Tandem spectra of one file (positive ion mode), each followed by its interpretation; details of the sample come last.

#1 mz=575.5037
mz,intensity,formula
63.9427,3,
67.0539,22,C5H7+
69.0695,20,C5H9+
71.0852,9,C5H11+
79.0538,6,C6H7+
81.0695,45,C6H9+
83.0851,27,C6H11+
85.1007,8,C6H13+
93.0693,11,C7H9+
95.0851,55,C7H11+
97.1007,27,C7H13+
99.0800,2,C6H11O+
107.0850,9,C8H11+
109.1006,30,C8H13+
111.1163,12,C8H15+
121.1006,27,C9H13+
123.1161,18,C9H15+
125.1315,3,C9H17+
135.1162,24,C10H15+
137.1320,10,C10H17+
139.1115,2,C9H15O+
147.1165,2,
149.1318,12,C11H17+
151.1475,4,C11H19+
153.1270,4,C10H17O+
161.1322,3,C12H17+
163.1474,7,C12H19+
165.1629,3,C12H21+
177.1634,2,
219.2097,6,C16H27+
237.2206,15,C16H29O+
239.2359,6,C16H31O+
247.2407,7,C18H31+
263.2365,6,C18H31O+
265.2520,14,C18H33O+
575.5024,100,C37H67O4+ (precursor)
ID: Ion formula C37H67O4+; adduct and structure open. (p = 0.99). Retention time: 2421 s.

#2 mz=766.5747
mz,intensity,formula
86.0962,5,C5H12N+
90.1225,3,
184.0730,100,C5H15NO4P+
256.7320,3,
493.4213,3,
644.7075,3,
ID: Level 3: PC O-36:5 | C44H80NO7P | [M+H]+. Retention time: 2419 s.

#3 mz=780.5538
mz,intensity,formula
86.0961,17,C5H12N+
146.9814,41,C2H5NaO4P+
160.9512,3,
184.0731,100,
291.7483,2,
575.5051,12,C40H65NO+•
597.4881,39,C39H65O4+ (loss of C3H15NNaO4P)
721.4785,14,C39H71NaO8P+ (loss of C3H9N)
780.5610,10,
ID: Ion formula C42H80NNaO8P+; adduct and structure open. (p = 0.99). Retention time: 2425 s.

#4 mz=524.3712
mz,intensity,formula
67.0539,5,C5H7+
71.0852,17,C5H11+
81.0695,12,C6H9+
83.0851,8,C6H11+
85.1011,9,C6H13+
87.9633,4,
95.0849,18,C7H11+
96.0886,5,
97.1004,5,C7H13+
104.1064,60,C5H14NO+
109.1006,14,C8H13+
110.1040,4,
123.1167,5,C9H15+
134.1674,4,
137.1323,6,C10H17+
184.0725,100,C5H15NO4P+
239.2361,4,C16H31O+
506.3560,4,
524.3699,14,C26H55NO7P+ (precursor)
ID: Level 3: LPC 18:0 | C26H54NO7P | [M+H]+. Branching and the place of the chain on the backbone are not determined. Retention time: 2420 s.

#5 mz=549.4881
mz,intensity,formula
61.0521,2,
61.0560,2,
67.0538,16,C5H7+
69.0695,17,C5H9+
71.0489,2,
71.0851,19,C5H11+
79.0537,4,C6H7+
81.0694,35,C6H9+
83.0850,27,C6H11+
85.1006,14,C6H13+
93.0693,5,C7H9+
95.0850,48,C7H11+
97.1006,25,C7H13+
107.0848,4,C8H11+
109.1006,28,C8H13+
111.0798,2,C7H11O+
111.1161,11,C8H15+
121.1005,18,C9H13+
123.1161,15,C9H15+
125.1314,3,C9H17+
135.1161,18,C10H15+
137.1316,8,C10H17+
149.1317,8,C11H17+
151.1474,4,C11H19+
153.1265,3,C10H17O+
163.1474,3,C12H19+
165.1633,2,C12H21+
177.1634,2,
211.2048,7,C14H27O+
219.2099,6,C16H27+
221.2263,2,
237.2204,14,C16H29O+
239.2361,10,C16H31O+
247.2414,3,C18H31+
265.2519,8,C18H33O+
549.4863,100,C35H65O4+ (precursor)
ID: Ion formula C35H65O4+; adduct and structure open. (p = 1.00). Retention time: 2421 s.

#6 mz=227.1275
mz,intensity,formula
49.0577,2,
55.0177,11,C3H3O+ (loss of C9H16O3)
55.0540,100,C4H7+ (loss of C8H12O4)
57.0699,5,C4H9+ (loss of C8H10O4)
67.0542,2,
69.0695,4,
73.0281,23,C3H5O2+ (loss of C9H14O2)
81.0698,4,
83.0852,55,C6H11+ (loss of C6H8O4)
100.1116,10,
120.0549,4,
121.1008,2,
140.0717,2,
ID: Likely formula C12H18O4 ([M+H]+, ion C12H19O4+). (p = 0.98). Retention time: 2419 s.
Chance of each structure for C12H18O4 [M+H]+: 1,6-Bis(acryloyloxy)hexane, C=CC(=O)OCCCCCCOC(=O)C=C (0.48); (3-methyl-5-prop-2-enoyloxypentyl) prop-2-enoate, C=CC(=O)OCCC(C)CCOC(=O)C=C (0.07); 2-prop-2-enoyloxyhexyl prop-2-enoate, C=CC(=O)OCC(CCCC)OC(=O)C=C (0.04); 5-prop-2-enoyloxyhexyl prop-2-enoate, C=CC(=O)OCCCCC(C)OC(=O)C=C (0.04); something else (0.37)

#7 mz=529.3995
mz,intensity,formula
102.1277,13,C6H16N+
103.1312,4,
104.1068,70,C5H14NO+
121.9963,3,
184.0731,100,C9H12O4+•
214.9958,3,
230.0240,3,
234.8651,4,
346.6561,3,
511.3891,5,C32H51N2O3+ (loss of H2O)
529.3999,13,C32H53N2O4+ (precursor)
ID: Formula only (level 4): ion C32H53N2O4+; adduct uncertain. Retention time: 2421 s.

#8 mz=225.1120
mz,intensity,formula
43.0179,4,C2H3O+ (loss of C10H14O3)
55.0177,96,C3H3O+ (loss of C9H14O3)
57.0698,7,C4H9+ (loss of C8H8O4)
68.9970,6,C3HO2+ (loss of C9H16O2)
69.0698,6,C5H9+ (loss of C7H8O4)
79.0540,10,C6H7+ (loss of C6H10O4)
81.0696,34,C6H9+ (loss of C6H8O4)
83.0487,4,C5H7O+ (loss of C7H10O3)
95.0853,6,C7H11+ (loss of C5H6O4)
97.1007,3,
105.0331,100,C7H5O+ (loss of C5H12O3)
105.0695,4,
109.1010,4,
137.1328,4,
147.0434,9,C9H7O2+ (loss of C3H10O2)
207.0330,3,
209.0124,4,
ID: Ion formula C12H17O4+; adduct and structure open. (p = 0.99). Retention time: 2425 s.

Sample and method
Organism: Homo sapiens
MS platform: Orbitrap Eclipse
Study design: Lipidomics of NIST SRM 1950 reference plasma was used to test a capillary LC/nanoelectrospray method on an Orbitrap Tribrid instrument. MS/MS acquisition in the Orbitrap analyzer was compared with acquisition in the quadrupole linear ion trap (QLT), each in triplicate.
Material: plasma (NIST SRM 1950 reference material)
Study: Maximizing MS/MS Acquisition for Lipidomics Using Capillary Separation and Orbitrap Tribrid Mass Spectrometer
Tags: lipidomics, nanoLC, tribrid instrument
